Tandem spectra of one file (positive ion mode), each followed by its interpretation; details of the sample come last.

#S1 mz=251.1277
strong (>30%): 195.1015 [C11H15O3+ (loss of C3H4O)]
medium (5-30%): 57.0693 [C4H9+] 135.0804 [C9H11O+] 139.0389 [C7H7O3+] 149.0958 [C10H13O+] 163.0748 [C10H11O2+ (loss of C4H8O2)] 163.1114 [C11H15O+ (loss of C3H4O3)] 177.0907 [C11H13O2+ (loss of C3H6O2)] 191.1064 [C12H15O2+ (loss of C2H4O2)] 191.1425 193.0498 [C10H9O4+ (loss of C4H10)] 205.1224 [C13H17O2+ (loss of CH2O2)] 206.1003 209.1324 223.0736 223.1518 233.1542 251.1276 [C14H19O4+ (precursor)]
Best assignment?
The ion is C14H19O4+. (p = 0.99). Elutes at 25.9 min.

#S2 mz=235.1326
strong (>30%): 149.0236 [C8H5O3+ (loss of C6H14)] 179.1059 [C11H15O2+ (loss of C3H4O)] 235.1342 [C14H19O3+ (precursor)]
medium (5-30%): 119.0863 [C9H11+] 133.1015 [C10H13+] 147.0813 [C10H11O+ (loss of C4H8O2)] 151.0759 [C9H11O2+ (loss of C5H8O)] 161.0953 [C11H13O+ (loss of C3H6O2)] 161.1329 [C12H17+ (loss of C2H2O3)] 165.0912 [C10H13O2+ (loss of C4H6O)] 175.0751 [C11H11O2+ (loss of C3H8O)] 175.1119 [C12H15O+ (loss of C2H4O2)] 189.0921 189.1273 [C13H17O+ (loss of CH2O2)] 193.1228 [C12H17O2+ (loss of C2H2O)] 207.1179 217.0862 217.1204
Annotation?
The ion is C14H19O3+. (p = 1.00). Elutes at 25.5 min.

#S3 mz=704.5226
strong (>30%): 184.0733 [C5H15NO4P+]
medium (5-30%): 86.0962 [C5H12N+] 124.9998 [C2H6O4P+]
weak (<5%): 70.0371 83.0856 95.0858 104.1074 109.1007 119.1320 124.9492 139.8611 270.9822 299.2640 432.1020 478.2364 481.5403 527.4471 637.0295
Which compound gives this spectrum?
[M+H]+ of PC 30:1, C38H74NO8P (rule-based lipid annotation). Elutes at 24.9 min.

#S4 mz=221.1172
strong (>30%): 161.0961 [C11H13O+ (loss of C2H4O2)] 221.1173 [C13H17O3+ (precursor)]
medium (5-30%): 121.0646 [C8H9O+] 133.1011 [C10H13+ (loss of C3H4O3)] 137.0600 [C8H9O2+ (loss of C5H8O)] 147.0806 [C10H11O+ (loss of C3H6O2)] 147.1172 [C11H15+ (loss of C2H2O3)] 149.0232 [C8H5O3+ (loss of C5H12)] 161.0598 [C10H9O2+ (loss of C3H8O)] 161.1326 175.0752 [C11H11O2+ (loss of C2H6O)] 175.1122 [C12H15O+ (loss of CH2O2)] 175.1483 179.0698 [C10H11O3+ (loss of C3H6)] 179.1063 [C11H15O2+ (loss of C2H2O)] 193.0857 [C11H13O3+ (loss of C2H4)] 203.0702 203.1063 [C13H15O2+ (loss of H2O)]
Best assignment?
The ion is C13H17O3+. (p = 1.00). Elutes at 25.6 min.

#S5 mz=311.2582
strong (>30%): 69.0697 [C5H9+] 81.0698 [C6H9+] 83.0853 [C6H11+] 93.0698 [C7H9+] 95.0852 [C7H11+] 97.1010 [C7H13+] 121.1011 [C9H13+] 135.1168 [C10H15+] 311.2591 [C19H35O3+ (precursor)]
medium (5-30%): 55.0538 [C4H7+] 67.0539 [C5H7+] 97.0648 [C6H9O+] 107.0850 [C8H11+] 109.1014 [C8H13+] 123.1171 [C9H15+] 149.1324 [C11H17+] 163.1481 [C12H19+] 237.2218 [C16H29O+ (loss of C3H6O2)]
Annotation?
The ion is C19H35O3+. May be an in-source fragment. (p = 1.00). Elutes at 24.9 min.

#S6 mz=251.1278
strong (>30%): 195.1018 [C11H15O3+ (loss of C3H4O)]
medium (5-30%): 57.0697 [C4H9+] 119.0863 [C9H11+] 122.0720 [C8H10O+•] 139.0396 [C7H7O3+] 149.0239 [C8H5O3+] 163.0760 [C10H11O2+ (loss of C4H8O2)] 163.1124 [C11H15O+ (loss of C3H4O3)] 177.0919 191.1074 [C12H15O2+ (loss of C2H4O2)] 193.0496 [C10H9O4+ (loss of C4H10)] 205.1232 209.1333 219.1395 223.0763 223.1139 233.1179 [C14H17O3+ (loss of H2O)] 233.1547
What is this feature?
Likely formula C14H18O4 ([M+H]+, ion C14H19O4+). (p = 0.92). Elutes at 26.4 min.

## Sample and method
Source given for the study: environmental samples
Acquired on: Q Exactive
Preparation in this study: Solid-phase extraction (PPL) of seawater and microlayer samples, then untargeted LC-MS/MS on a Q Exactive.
Extract: solid-phase extraction (PPL)
Setting: seaspray mesocosm
Material: total organic matter
Dataset: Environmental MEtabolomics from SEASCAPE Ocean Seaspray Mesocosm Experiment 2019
